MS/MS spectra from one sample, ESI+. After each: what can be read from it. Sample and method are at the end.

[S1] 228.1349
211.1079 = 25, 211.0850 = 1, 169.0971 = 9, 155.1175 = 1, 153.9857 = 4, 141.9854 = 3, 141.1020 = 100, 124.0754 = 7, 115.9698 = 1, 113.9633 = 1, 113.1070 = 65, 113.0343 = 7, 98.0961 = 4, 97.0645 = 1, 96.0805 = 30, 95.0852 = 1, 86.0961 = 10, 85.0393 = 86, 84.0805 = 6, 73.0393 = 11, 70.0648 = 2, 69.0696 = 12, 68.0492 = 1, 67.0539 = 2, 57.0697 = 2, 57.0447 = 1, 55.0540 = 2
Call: C10H18N3O3+; most likely C10H17N3O3 as [M+H]+. No structure assigned. Class: Carboxylic acids and derivatives. (p = 0.97). Retention 2.2 min.
Chance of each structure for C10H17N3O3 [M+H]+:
  Cordycedipeptide A, CCC(C)C1NC(=O)C(CC(N)=O)NC1=O 0.38
  CC(C)CC1NC(=O)C(CC(N)=O)NC1=O 0.18
  not listed 0.44
Peaks:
  69.0696 C5H9+ (loss of C5H9N3O3)
  73.0393 C2H5N2O+ (loss of C8H13NO2)
  84.0805 C5H10N+ (loss of C5H8N2O3)
  85.0393 C3H5N2O+ (loss of C7H13NO2)
  86.0961 C5H12N+ (loss of C5H6N2O3)
  96.0805 C6H10N+ (loss of C4H8N2O3)
  113.0343 C4H5N2O2+ (loss of C6H13NO)
  113.1070 C6H13N2+ (loss of C4H5NO3)
  124.0754 C7H10NO+ (loss of C3H8N2O2)
  141.1020 C7H13N2O+ (loss of C3H5NO2)
  169.0971 C8H13N2O2+ (loss of C2H5NO)
  211.1079 C10H15N2O3+ (loss of NH3)

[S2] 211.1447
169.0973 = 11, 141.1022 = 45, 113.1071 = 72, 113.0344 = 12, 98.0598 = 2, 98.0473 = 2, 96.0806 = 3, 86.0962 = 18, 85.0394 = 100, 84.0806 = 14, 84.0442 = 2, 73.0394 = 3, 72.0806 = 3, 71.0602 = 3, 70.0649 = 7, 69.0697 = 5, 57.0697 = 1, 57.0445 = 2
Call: Ion formula C11H19N2O2+; adduct and structure open. (p = 1.00). Retention 2.2 min.
Peaks:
  69.0697 C5H9+ (loss of C6H10N2O2)
  70.0649 C4H8N+ (loss of C7H11NO2)
  84.0806 C5H10N+ (loss of C6H9NO2)
  85.0394 C3H5N2O+ (loss of C8H14O)
  86.0962 C5H12N+ (loss of C6H7NO2)
  113.0344 C4H5N2O2+ (loss of C7H14)
  113.1071 C6H13N2+ (loss of C5H6O2)
  141.1022 C7H13N2O+ (loss of C4H6O)
  169.0973 C8H13N2O2+ (loss of C3H6)

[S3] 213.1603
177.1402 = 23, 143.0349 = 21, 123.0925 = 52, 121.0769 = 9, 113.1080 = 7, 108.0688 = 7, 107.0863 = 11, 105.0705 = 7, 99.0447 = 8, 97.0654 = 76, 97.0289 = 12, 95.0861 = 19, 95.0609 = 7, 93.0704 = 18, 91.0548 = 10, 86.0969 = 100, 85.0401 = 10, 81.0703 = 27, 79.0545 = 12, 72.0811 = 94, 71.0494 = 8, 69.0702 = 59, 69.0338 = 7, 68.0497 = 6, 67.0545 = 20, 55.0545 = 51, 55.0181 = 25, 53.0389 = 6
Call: C11H21N2O2+; most likely C11H20N2O2 as [M+H]+. No structure assigned. (p = 0.96). Retention 2.2 min.
Peaks:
  53.0389 C4H5+ (loss of C7H16N2O2)
  55.0181 C3H3O+ (loss of C8H18N2O)
  55.0545 C4H7+ (loss of C7H14N2O2)
  67.0545 C5H7+ (loss of C6H14N2O2)
  68.0497 C4H6N+ (loss of C7H15NO2)
  69.0338 C4H5O+ (loss of C7H16N2O)
  69.0702 C5H9+ (loss of C6H12N2O2)
  71.0494 C4H7O+ (loss of C7H14N2O)
  72.0811 C4H10N+ (loss of C7H11NO2)
  79.0545 C6H7+ (loss of C5H14N2O2)
  81.0703 C6H9+ (loss of C5H12N2O2)
  85.0401 C3H5N2O+ (loss of C8H16O)
  86.0969 C5H12N+ (loss of C6H9NO2)
  91.0548 C7H7+ (loss of C4H14N2O2)
  93.0704 C7H9+ (loss of C4H12N2O2)
  95.0609 C5H7N2+ (loss of C6H14O2)
  95.0861 C7H11+ (loss of C4H10N2O2)
  97.0289 C5H5O2+ (loss of C6H16N2)
  97.0654 C6H9O+ (loss of C5H12N2O)
  99.0447 C5H7O2+ (loss of C6H14N2)
  105.0705 C8H9+ (loss of C3H12N2O2)
  107.0863 C8H11+ (loss of C3H10N2O2)
  113.1080 C6H13N2+ (loss of C5H8O2)
  123.0925 C7H11N2+ (loss of C4H10O2)

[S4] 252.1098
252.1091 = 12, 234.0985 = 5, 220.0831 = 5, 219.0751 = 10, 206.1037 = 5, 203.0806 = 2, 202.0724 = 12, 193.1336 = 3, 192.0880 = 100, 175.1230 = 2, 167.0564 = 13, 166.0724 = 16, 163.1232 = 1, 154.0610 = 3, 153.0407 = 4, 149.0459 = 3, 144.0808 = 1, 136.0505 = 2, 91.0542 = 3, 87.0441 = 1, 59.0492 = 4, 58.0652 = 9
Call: C10H14N5O3+; most likely C10H13N5O3 as [M+H]+. No structure assigned. (p = 0.91). Retention 2.2 min.
Peaks:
  58.0652 C3H8N+ (loss of C7H6N4O3)
  59.0492 C3H7O+ (loss of C7H7N5O2)
  166.0724 C6H8N5O+ (loss of C4H6O2)
  167.0564 C6H7N4O2+ (loss of C4H7NO)
  192.0880 C8H10N5O+ (loss of C2H4O2)
  202.0724 C9H8N5O+ (loss of CH6O2)
  206.1037 C9H12N5O+ (loss of CH2O2)
  220.0831 C9H10N5O2+ (loss of CH4O)
  234.0985 C10H12N5O2+ (loss of H2O)
  252.1091 C10H14N5O3+ precursor

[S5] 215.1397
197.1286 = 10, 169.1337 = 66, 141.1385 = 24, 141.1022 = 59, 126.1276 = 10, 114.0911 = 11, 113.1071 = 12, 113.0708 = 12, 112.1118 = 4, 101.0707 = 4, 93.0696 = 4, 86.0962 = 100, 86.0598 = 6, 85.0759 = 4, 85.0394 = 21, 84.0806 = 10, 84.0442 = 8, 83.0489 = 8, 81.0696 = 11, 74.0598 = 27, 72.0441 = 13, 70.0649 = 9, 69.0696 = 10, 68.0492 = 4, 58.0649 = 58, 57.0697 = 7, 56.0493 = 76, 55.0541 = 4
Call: C10H19N2O3+; most likely C10H18N2O3 as [M+H]+. No structure assigned. (p = 0.97). Retention 2.3 min.
Peaks:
  56.0493 C3H6N+ (loss of C7H13NO3)
  57.0697 C4H9+ (loss of C6H10N2O3)
  58.0649 C3H8N+ (loss of C7H11NO3)
  68.0492 C4H6N+ (loss of C6H13NO3)
  69.0696 C5H9+ (loss of C5H10N2O3)
  70.0649 C4H8N+ (loss of C6H11NO3)
  72.0441 C3H6NO+ (loss of C7H13NO2)
  74.0598 C3H8NO+ (loss of C7H11NO2)
  81.0696 C6H9+ (loss of C4H10N2O3)
  83.0489 C5H7O+ (loss of C5H12N2O2)
  84.0442 C4H6NO+ (loss of C6H13NO2)
  84.0806 C5H10N+ (loss of C5H9NO3)
  85.0394 C3H5N2O+ (loss of C7H14O2)
  85.0759 C4H9N2+ (loss of C6H10O3)
  86.0598 C4H8NO+ (loss of C6H11NO2)
  86.0962 C5H12N+ (loss of C5H7NO3)
  101.0707 C4H9N2O+ (loss of C6H10O2)
  112.1118 C7H14N+ (loss of C3H5NO3)
  113.0708 C5H9N2O+ (loss of C5H10O2)
  113.1071 C6H13N2+ (loss of C4H6O3)
  114.0911 C6H12NO+ (loss of C4H7NO2)
  126.1276 C8H16N+ (loss of C2H3NO3)
  141.1022 C7H13N2O+ (loss of C3H6O2)
  141.1385 C8H17N2+ (loss of C2H2O3)
  169.1337 C9H17N2O+ (loss of CH2O2)
  197.1286 C10H17N2O2+ (loss of H2O)

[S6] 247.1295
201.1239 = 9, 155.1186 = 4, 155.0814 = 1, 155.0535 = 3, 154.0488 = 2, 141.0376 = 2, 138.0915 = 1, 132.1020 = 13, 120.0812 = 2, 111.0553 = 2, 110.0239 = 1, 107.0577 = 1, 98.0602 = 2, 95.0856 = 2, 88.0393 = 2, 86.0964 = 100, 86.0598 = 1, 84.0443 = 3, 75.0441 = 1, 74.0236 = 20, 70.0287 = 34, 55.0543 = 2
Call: C10H19N2O5+; most likely C10H18N2O5 as [M+H]+. No structure assigned. (p = 0.97). Retention 2.3 min.
Chance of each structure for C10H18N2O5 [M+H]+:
  beta-Aspartylleucine, CC(C)CC(NC(=O)CC(N)C(=O)O)C(=O)O 0.43
  Asp-Ile, CCC(C)C(NC(=O)C(N)CC(=O)O)C(=O)O 0.03
  not listed 0.54
Peaks:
  70.0287 C3H4NO+ (loss of C7H15NO4)
  74.0236 C2H4NO2+ (loss of C8H15NO3)
  86.0964 C5H12N+ (loss of C5H7NO5)
  132.1020 C6H14NO2+ (loss of C4H5NO3)
  201.1239 C9H17N2O3+ (loss of CH2O2)

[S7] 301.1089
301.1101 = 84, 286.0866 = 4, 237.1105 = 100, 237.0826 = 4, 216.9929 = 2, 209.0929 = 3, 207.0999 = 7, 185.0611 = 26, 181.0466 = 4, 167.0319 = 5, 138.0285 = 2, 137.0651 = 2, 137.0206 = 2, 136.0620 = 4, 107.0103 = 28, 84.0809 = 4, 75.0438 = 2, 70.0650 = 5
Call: Unassigned. Retention 2.3 min.

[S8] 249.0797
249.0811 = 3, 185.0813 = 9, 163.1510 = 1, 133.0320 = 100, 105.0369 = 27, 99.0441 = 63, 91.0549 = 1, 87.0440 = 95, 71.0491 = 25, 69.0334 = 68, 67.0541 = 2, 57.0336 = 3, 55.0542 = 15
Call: C10H17O5S+ fits the precursor and fragments; [M+H]+ of C10H16O5S. Structure not assigned. Retention 2.3 min.
Peaks:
  55.0542 C4H7+ (loss of C6H10O5S)
  69.0334 C4H5O+ (loss of C6H12O4S)
  71.0491 C4H7O+ (loss of C6H10O4S)
  87.0440 C4H7O2+ (loss of C6H10O3S)
  99.0441 C5H7O2+ (loss of C5H10O3S)
  105.0369 C4H9OS+ (loss of C6H8O4)
  133.0320 C5H9O2S+ (loss of C5H8O3)
  185.0813 C9H13O4+ (loss of CH4OS)
  249.0811 C10H17O5S+ precursor

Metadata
Species: Streptomyces coelicolor
MS platform: Orbitrap ID-X
This injection: method: Orbitrap ID-X LC-MS/MS; extract: butanol
Dataset: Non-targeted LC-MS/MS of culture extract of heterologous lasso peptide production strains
